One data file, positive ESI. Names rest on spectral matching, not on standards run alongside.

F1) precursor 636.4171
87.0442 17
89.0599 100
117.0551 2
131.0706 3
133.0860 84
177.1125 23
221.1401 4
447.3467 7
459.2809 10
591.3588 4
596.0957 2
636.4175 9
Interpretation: C28H62NO14+; most likely C28H58O14 as [M+NH4]+. No structure assigned. (p = 0.92). RT 4.6 min.
Chance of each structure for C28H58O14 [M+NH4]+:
  CCOCCOCCOCCOCCOCCOCCOCCOCCOCCOCCOCCOCCOCCO (19%)
  OCCOCCOCCOCCOCCOCCOCCCCOCCOCCOCCOCCOCCOCCO (in silico) (13%)
  not listed (68%)
Assigned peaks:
  87.0442 C4H7O2+
  89.0599 C4H9O2+
  133.0860 C6H13O3+
  177.1125 C8H17O4+
  459.2809 C20H43O11+
  636.4175 precursor

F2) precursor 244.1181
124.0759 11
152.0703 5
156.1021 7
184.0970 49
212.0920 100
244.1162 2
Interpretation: Composition C11H18NO5+; not identified further. Likely class: Carboxylic acids and derivatives. (p = 1.00). RT 4.7 min.
Assigned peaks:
  124.0759 C7H10NO+
  152.0703 C8H10NO2+
  156.1021 C8H14NO2+
  184.0970 C9H14NO3+
  212.0920 C10H14NO4+
  244.1162 precursor

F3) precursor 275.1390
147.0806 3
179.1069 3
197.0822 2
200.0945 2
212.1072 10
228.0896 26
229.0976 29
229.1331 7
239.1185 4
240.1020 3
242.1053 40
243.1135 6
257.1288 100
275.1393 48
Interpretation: C15H19N2O3+; most likely C15H18N2O3 as [M+H]+. No structure assigned. (p = 0.94). RT 4.7 min.
Assigned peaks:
  212.1072 C14H14NO+
  228.0896 C13H12N2O2+•
  229.0976 C13H13N2O2+
  229.1331 C14H17N2O+
  242.1053 C14H14N2O2+•
  243.1135 C14H15N2O2+
  257.1288 C15H17N2O2+
  275.1393 precursor

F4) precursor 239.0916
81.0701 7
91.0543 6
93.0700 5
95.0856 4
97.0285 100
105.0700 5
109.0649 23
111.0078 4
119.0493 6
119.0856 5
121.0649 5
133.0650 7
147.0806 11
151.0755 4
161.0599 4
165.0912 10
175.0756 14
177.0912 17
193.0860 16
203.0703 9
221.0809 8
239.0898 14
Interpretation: C12H15O5+; most likely C12H14O5 as [M+H]+. No structure assigned. (p = 0.86). RT 4.6 min.
Assigned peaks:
  81.0701 C6H9+
  91.0543 C7H7+
  93.0700 C7H9+
  95.0856 C7H11+
  97.0285 C5H5O2+
  105.0700 C8H9+
  109.0649 C7H9O+
  111.0078 C5H3O3+
  119.0493 C8H7O+
  119.0856 C9H11+
  121.0649 C8H9O+
  133.0650 C9H9O+
  147.0806 C10H11O+
  151.0755 C9H11O2+
  161.0599 C10H9O2+
  165.0912 C10H13O2+
  175.0756 C11H11O2+
  177.0912 C11H13O2+
  193.0860 C11H13O3+
  203.0703 C12H11O3+
  221.0809 C12H13O4+
  239.0898 precursor

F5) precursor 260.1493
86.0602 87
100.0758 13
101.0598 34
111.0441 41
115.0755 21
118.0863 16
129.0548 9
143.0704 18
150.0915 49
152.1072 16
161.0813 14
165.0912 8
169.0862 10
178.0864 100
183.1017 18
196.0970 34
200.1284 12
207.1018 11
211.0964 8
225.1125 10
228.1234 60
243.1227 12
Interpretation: Composition C12H22NO5+; not identified further. (p = 1.00). RT 4.8 min.
Assigned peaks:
  86.0602 C4H8NO+
  100.0758 C5H10NO+
  101.0598 C5H9O2+
  111.0441 C6H7O2+
  115.0755 C6H11O2+
  118.0863 C5H12NO2+
  129.0548 C6H9O3+
  143.0704 C7H11O3+
  150.0915 C9H12NO+
  152.1072 C9H14NO+
  161.0813 C7H13O4+
  165.0912 C10H13O2+
  169.0862 C9H13O3+
  178.0864 C10H12NO2+
  183.1017 C10H15O3+
  196.0970 C10H14NO3+
  200.1284 C10H18NO3+
  207.1018 C12H15O3+
  211.0964 C11H15O4+
  225.1125 C12H17O4+
  228.1234 C11H18NO4+
  243.1227 C12H19O5+

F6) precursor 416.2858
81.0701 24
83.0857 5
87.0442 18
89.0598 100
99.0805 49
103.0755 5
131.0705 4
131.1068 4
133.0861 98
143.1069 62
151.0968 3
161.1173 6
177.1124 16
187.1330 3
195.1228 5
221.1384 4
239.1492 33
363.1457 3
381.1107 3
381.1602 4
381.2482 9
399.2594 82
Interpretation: C18H42NO9+; most likely C18H38O9 as [M+NH4]+. No structure assigned. Likely class: Organooxygen compounds. (p = 0.98). RT 4.6 min.
Assigned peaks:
  81.0701 C6H9+
  83.0857 C6H11+
  87.0442 C4H7O2+
  89.0598 C4H9O2+
  99.0805 C6H11O+
  103.0755 C5H11O2+
  131.0705 C6H11O3+
  131.1068 C7H15O2+
  133.0861 C6H13O3+
  143.1069 C8H15O2+
  161.1173 C8H17O3+
  177.1124 C8H17O4+
  195.1228 C8H19O5+
  221.1384 C10H21O5+
  239.1492 C10H23O6+
  381.2482 C18H37O8+
  399.2594 C18H39O9+

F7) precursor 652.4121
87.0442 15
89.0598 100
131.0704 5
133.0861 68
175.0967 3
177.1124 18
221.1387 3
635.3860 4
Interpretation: C28H58O15, [M+NH4]+: HO-PEG14-OH or an isomer (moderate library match). OCCOCCOCCOCCOCCOCCOCCOCCOCCOCCOCCOCCOCCOCCO. RT 4.7 min.
Assigned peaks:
  87.0442 C4H7O2+
  89.0598 C4H9O2+
  131.0704 C6H11O3+
  133.0861 C6H13O3+
  175.0967 C8H15O4+
  177.1124 C8H17O4+
  221.1387 C10H21O5+
  635.3860 C28H59O15+

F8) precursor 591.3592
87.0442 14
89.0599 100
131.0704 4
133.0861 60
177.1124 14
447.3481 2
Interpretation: Putatively HO-PEG13-OH (C26H54O14, [M+H]+): OCCOCCOCCOCCOCCOCCOCCOCCOCCOCCOCCOCCOCCO. RT 4.6 min.
Assigned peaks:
  87.0442 C4H7O2+
  89.0599 C4H9O2+ (*CCOCCO)
  131.0704 C6H11O3+
  133.0861 C6H13O3+ (*CCOCCOCCO)
  177.1124 C8H17O4+ (*CCOCCOCCOCCO)

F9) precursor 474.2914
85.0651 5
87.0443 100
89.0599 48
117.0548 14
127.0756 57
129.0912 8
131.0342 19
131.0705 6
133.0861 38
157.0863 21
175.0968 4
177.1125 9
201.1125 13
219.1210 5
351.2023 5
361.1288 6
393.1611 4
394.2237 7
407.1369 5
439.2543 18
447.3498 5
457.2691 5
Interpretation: C20H44NO11+; most likely C20H40O11 as [M+NH4]+. No structure assigned. (p = 0.93). RT 4.8 min.
Assigned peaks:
  85.0651 C5H9O+
  87.0443 C4H7O2+
  89.0599 C4H9O2+
  117.0548 C5H9O3+
  127.0756 C7H11O2+
  129.0912 C7H13O2+
  131.0342 C5H7O4+
  131.0705 C6H11O3+
  133.0861 C6H13O3+
  157.0863 C8H13O3+
  175.0968 C8H15O4+
  177.1125 C8H17O4+
  201.1125 C10H17O4+
  439.2543 C20H39O10+

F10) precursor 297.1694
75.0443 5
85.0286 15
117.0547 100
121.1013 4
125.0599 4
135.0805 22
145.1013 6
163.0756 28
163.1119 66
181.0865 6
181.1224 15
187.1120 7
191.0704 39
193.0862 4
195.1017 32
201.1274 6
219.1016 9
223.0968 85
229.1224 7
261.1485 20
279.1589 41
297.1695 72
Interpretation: Composition C16H25O5+; not identified further. (p = 0.99). RT 4.7 min.
Assigned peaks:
  75.0443 C3H7O2+
  85.0286 C4H5O2+
  117.0547 C5H9O3+
  125.0599 C7H9O2+
  135.0805 C9H11O+
  163.0756 C10H11O2+
  163.1119 C11H15O+
  181.0865 C10H13O3+
  181.1224 C11H17O2+
  187.1120 C13H15O+
  193.0862 C11H13O3+
  195.1017 C11H15O3+
  201.1274 C14H17O+
  219.1016 C13H15O3+
  223.0968 C12H15O4+
  229.1224 C15H17O2+
  261.1485 C16H21O3+
  279.1589 C16H23O4+
  297.1695 precursor

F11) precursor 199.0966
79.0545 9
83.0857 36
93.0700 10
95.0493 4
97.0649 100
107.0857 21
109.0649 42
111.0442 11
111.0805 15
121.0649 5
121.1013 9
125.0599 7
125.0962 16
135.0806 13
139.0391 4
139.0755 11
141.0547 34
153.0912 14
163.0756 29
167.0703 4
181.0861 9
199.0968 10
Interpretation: Composition C10H15O4+; not identified further. (p = 1.00). RT 4.7 min.
Assigned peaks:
  79.0545 C6H7+
  83.0857 C6H11+
  93.0700 C7H9+
  97.0649 C6H9O+
  107.0857 C8H11+
  109.0649 C7H9O+
  111.0442 C6H7O2+
  111.0805 C7H11O+
  121.0649 C8H9O+
  121.1013 C9H13+
  125.0599 C7H9O2+
  125.0962 C8H13O+
  135.0806 C9H11O+
  139.0755 C8H11O2+
  141.0547 C7H9O3+
  153.0912 C9H13O2+
  163.0756 C10H11O2+
  181.0861 C10H13O3+
  199.0968 precursor

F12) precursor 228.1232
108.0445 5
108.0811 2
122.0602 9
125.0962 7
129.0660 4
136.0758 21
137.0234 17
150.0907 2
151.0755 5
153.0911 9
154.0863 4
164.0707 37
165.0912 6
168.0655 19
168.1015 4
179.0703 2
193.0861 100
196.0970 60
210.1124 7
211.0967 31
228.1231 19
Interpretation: Composition C11H18NO4+; not identified further. (p = 0.99). RT 4.6 min.
Assigned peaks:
  108.0445 C6H6NO+
  122.0602 C7H8NO+
  125.0962 C8H13O+
  136.0758 C8H10NO+
  151.0755 C9H11O2+
  153.0911 C9H13O2+
  154.0863 C8H12NO2+
  164.0707 C9H10NO2+
  165.0912 C10H13O2+
  168.0655 C8H10NO3+
  193.0861 C11H13O3+
  196.0970 C10H14NO3+
  210.1124 C11H16NO3+
  211.0967 C11H15O4+
  228.1231 precursor

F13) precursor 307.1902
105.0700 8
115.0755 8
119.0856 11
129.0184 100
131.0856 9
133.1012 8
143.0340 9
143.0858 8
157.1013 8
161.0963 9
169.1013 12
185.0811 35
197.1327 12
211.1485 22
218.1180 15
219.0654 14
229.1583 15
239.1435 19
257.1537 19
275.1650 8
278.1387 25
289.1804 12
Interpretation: Composition C18H27O4+; not identified further. Another ion of the same compound would help confirm this. (p = 0.93). RT 4.8 min.
Assigned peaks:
  105.0700 C8H9+
  115.0755 C6H11O2+
  119.0856 C9H11+
  129.0184 C5H5O4+
  133.1012 C10H13+
  143.0340 C6H7O4+
  143.0858 C11H11+
  157.1013 C12H13+
  161.0963 C11H13O+
  185.0811 C9H13O4+
  197.1327 C15H17+
  211.1485 C16H19+
  229.1583 C16H21O+
  239.1435 C17H19O+
  257.1537 C17H21O2+
  275.1650 C17H23O3+
  289.1804 C18H25O3+

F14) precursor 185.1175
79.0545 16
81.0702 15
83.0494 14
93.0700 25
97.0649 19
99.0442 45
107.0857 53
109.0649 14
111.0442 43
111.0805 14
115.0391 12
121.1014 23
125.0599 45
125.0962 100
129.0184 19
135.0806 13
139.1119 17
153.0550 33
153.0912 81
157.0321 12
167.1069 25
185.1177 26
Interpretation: Composition C10H17O3+; not identified further. (p = 0.99). RT 4.8 min.
Assigned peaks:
  79.0545 C6H7+
  81.0702 C6H9+
  83.0494 C5H7O+
  93.0700 C7H9+
  97.0649 C6H9O+
  99.0442 C5H7O2+
  107.0857 C8H11+
  109.0649 C7H9O+
  111.0442 C6H7O2+
  111.0805 C7H11O+
  115.0391 C5H7O3+
  121.1014 C9H13+
  125.0599 C7H9O2+
  125.0962 C8H13O+
  135.0806 C9H11O+
  139.1119 C9H15O+
  153.0912 C9H13O2+
  167.1069 C10H15O2+
  185.1177 precursor

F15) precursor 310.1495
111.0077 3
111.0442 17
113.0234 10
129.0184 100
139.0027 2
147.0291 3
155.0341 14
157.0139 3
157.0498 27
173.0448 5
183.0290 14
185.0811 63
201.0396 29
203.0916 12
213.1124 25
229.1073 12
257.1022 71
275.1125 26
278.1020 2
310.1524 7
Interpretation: C12H24NO8+; most likely C12H20O8 as [M+NH4]+. No structure assigned. (p = 0.99). RT 4.7 min.
Assigned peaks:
  111.0442 C6H7O2+
  113.0234 C5H5O3+
  129.0184 C5H5O4+
  155.0341 C7H7O4+
  157.0498 C7H9O4+
  185.0811 C9H13O4+
  203.0916 C9H15O5+
  213.1124 C11H17O4+
  229.1073 C11H17O5+
  257.1022 C12H17O6+
  275.1125 C12H19O7+
  310.1524 precursor

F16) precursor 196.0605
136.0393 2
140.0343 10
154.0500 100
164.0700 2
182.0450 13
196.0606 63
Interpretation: Composition C9H10NO4+; not identified further. Likely class: Pyridines and derivatives. (p = 1.00). RT 4.6 min.
Assigned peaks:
  140.0343 C6H6NO3+
  154.0500 C7H8NO3+
  182.0450 C8H8NO4+
  196.0606 precursor

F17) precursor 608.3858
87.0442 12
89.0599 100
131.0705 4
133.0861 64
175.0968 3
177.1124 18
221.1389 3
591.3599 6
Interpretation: Level 3: C26H54O14 | [M+NH4]+ | HO-PEG13-OH or isomer | OCCOCCOCCOCCOCCOCCOCCOCCOCCOCCOCCOCCOCCO. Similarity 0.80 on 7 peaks. RT 4.6 min.
Assigned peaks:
  87.0442 C4H7O2+
  89.0599 C4H9O2+
  133.0861 C6H13O3+
  177.1124 C8H17O4+
  221.1389 C10H21O5+

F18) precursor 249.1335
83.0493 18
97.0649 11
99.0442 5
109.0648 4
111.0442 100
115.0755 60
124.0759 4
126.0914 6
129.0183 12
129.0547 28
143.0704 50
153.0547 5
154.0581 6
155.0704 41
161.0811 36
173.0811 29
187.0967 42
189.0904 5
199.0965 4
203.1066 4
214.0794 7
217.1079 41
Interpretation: C11H21O6+; most likely C11H20O6 as [M+H]+. No structure assigned. (p = 0.98). RT 4.8 min.
Chance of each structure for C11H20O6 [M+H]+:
  6-O-[2-(2-hydroxyethoxy)ethyl] 1-O-methyl hexanedioate, COC(=O)CCCCC(=O)OCCOCCO (in silico) (13%)
  O=C(O)CCCCCC(=O)OCCOCCO (in silico) (4%)
  not listed (83%)
Assigned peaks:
  83.0493 C5H7O+
  97.0649 C6H9O+
  99.0442 C5H7O2+
  109.0648 C7H9O+
  111.0442 C6H7O2+
  115.0755 C6H11O2+
  129.0183 C5H5O4+
  129.0547 C6H9O3+
  143.0704 C7H11O3+
  153.0547 C8H9O3+
  155.0704 C8H11O3+
  161.0811 C7H13O4+
  173.0811 C8H13O4+
  187.0967 C9H15O4+
  199.0965 C10H15O4+
  217.1079 C10H17O5+

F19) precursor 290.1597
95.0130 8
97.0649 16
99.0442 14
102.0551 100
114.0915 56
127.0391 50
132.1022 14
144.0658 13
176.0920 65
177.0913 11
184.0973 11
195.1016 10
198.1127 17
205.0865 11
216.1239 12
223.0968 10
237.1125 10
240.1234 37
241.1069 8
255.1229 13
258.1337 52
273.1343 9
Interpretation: C13H24NO6+; most likely C13H23NO6 as [M+H]+. No structure assigned. (p = 0.93). RT 4.6 min.
Assigned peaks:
  95.0130 C5H3O2+
  97.0649 C6H9O+
  99.0442 C5H7O2+
  102.0551 C4H8NO2+
  114.0915 C6H12NO+
  127.0391 C6H7O3+
  132.1022 C6H14NO2+
  144.0658 C6H10NO3+
  176.0920 C7H14NO4+
  177.0913 C11H13O2+
  184.0973 C9H14NO3+
  195.1016 C11H15O3+
  198.1127 C10H16NO3+
  205.0865 C12H13O3+
  216.1239 C10H18NO4+
  223.0968 C12H15O4+
  237.1125 C13H17O4+
  240.1234 C12H18NO4+
  241.1069 C12H17O5+
  255.1229 C13H19O5+
  258.1337 C12H20NO5+
  273.1343 C13H21O6+

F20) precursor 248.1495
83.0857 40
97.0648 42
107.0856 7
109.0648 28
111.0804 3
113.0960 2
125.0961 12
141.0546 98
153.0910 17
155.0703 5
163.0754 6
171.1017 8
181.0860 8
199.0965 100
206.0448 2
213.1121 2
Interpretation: C11H22NO5+; most likely C11H18O5 as [M+NH4]+. No structure assigned. (p = 0.99). RT 4.7 min.
Assigned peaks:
  83.0857 C6H11+
  97.0648 C6H9O+
  107.0856 C8H11+
  109.0648 C7H9O+
  125.0961 C8H13O+
  153.0910 C9H13O2+
  155.0703 C8H11O3+
  163.0754 C10H11O2+
  171.1017 C9H15O3+
  181.0860 C10H13O3+
  199.0965 C10H15O4+

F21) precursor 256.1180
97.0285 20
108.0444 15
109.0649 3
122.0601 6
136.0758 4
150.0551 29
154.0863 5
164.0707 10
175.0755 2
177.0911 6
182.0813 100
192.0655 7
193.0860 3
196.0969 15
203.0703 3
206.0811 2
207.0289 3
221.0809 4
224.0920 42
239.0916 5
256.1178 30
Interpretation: Composition C12H18NO5+; not identified further. (p = 1.00). RT 4.6 min.
Assigned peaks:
  97.0285 C5H5O2+
  108.0444 C6H6NO+
  122.0601 C7H8NO+
  150.0551 C8H8NO2+
  154.0863 C8H12NO2+
  164.0707 C9H10NO2+
  177.0911 C11H13O2+
  182.0813 C9H12NO3+
  192.0655 C10H10NO3+
  196.0969 C10H14NO3+
  224.0920 C11H14NO4+
  239.0916 C12H15O5+
  256.1178 precursor

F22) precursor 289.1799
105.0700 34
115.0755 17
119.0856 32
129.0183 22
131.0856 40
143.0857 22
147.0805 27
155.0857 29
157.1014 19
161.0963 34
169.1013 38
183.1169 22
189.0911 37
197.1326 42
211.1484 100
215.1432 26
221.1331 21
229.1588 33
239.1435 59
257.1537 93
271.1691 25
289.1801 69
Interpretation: Composition C18H25O3+; not identified further. (p = 1.00). RT 4.8 min.
Assigned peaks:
  105.0700 C8H9+
  115.0755 C6H11O2+
  119.0856 C9H11+
  143.0857 C11H11+
  147.0805 C10H11O+
  155.0857 C12H11+
  157.1014 C12H13+
  161.0963 C11H13O+
  169.1013 C13H13+
  183.1169 C14H15+
  189.0911 C12H13O2+
  197.1326 C15H17+
  211.1484 C16H19+
  215.1432 C15H19O+
  221.1331 C17H17+
  229.1588 C16H21O+
  239.1435 C17H19O+
  257.1537 C17H21O2+
  271.1691 C18H23O2+
  289.1801 precursor

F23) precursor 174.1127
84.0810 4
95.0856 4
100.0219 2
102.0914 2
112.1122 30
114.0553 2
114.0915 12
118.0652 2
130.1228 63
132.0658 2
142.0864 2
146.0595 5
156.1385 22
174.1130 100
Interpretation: Composition C8H16NO3+; not identified further. Possibly formed in the source. (p = 1.00). RT 4.8 min.
Assigned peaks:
  84.0810 C5H10N+
  95.0856 C7H11+
  112.1122 C7H14N+
  114.0915 C6H12NO+
  130.1228 C7H16NO+
  174.1130 precursor

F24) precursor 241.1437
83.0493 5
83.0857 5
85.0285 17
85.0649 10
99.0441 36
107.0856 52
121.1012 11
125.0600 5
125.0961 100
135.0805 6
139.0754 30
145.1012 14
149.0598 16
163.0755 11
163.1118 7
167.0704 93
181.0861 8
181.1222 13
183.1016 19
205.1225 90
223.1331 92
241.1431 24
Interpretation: C13H21O4+; most likely C13H20O4 as [M+H]+. No structure assigned. (p = 0.81). RT 4.6 min.
Assigned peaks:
  83.0493 C5H7O+
  83.0857 C6H11+
  85.0285 C4H5O2+
  85.0649 C5H9O+
  99.0441 C5H7O2+
  107.0856 C8H11+
  121.1012 C9H13+
  125.0600 C7H9O2+
  125.0961 C8H13O+
  135.0805 C9H11O+
  139.0754 C8H11O2+
  163.0755 C10H11O2+
  163.1118 C11H15O+
  167.0704 C9H11O3+
  181.0861 C10H13O3+
  181.1222 C11H17O2+
  183.1016 C10H15O3+
  205.1225 C13H17O2+
  223.1331 C13H19O3+
  241.1431 precursor

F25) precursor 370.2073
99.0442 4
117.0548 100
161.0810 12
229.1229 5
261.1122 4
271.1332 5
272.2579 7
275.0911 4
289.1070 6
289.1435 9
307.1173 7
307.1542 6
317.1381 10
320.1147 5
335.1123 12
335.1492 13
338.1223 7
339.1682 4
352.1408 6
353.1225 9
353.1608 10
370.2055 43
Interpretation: C15H32NO9+; most likely C15H28O9 as [M+NH4]+. No structure assigned. Likely class: Carboxylic acids and derivatives. (p = 0.94). RT 4.7 min.
Chance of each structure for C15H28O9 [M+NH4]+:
  COC(=O)CCOCCOCCOCCOCCOCC(=O)OC (5%)
  COC(=O)COCCOCCOCCOCCOCCOC(C)=O (5%)
  COC(=O)CCOCCOCCOCCOCCOCCC(=O)O (4%)
  not listed (86%)
Assigned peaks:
  99.0442 C5H7O2+
  117.0548 C5H9O3+
  161.0810 C7H13O4+
  370.2055 precursor

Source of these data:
Source given for the study: environmental samples
MS platform: Q Exactive
Preparation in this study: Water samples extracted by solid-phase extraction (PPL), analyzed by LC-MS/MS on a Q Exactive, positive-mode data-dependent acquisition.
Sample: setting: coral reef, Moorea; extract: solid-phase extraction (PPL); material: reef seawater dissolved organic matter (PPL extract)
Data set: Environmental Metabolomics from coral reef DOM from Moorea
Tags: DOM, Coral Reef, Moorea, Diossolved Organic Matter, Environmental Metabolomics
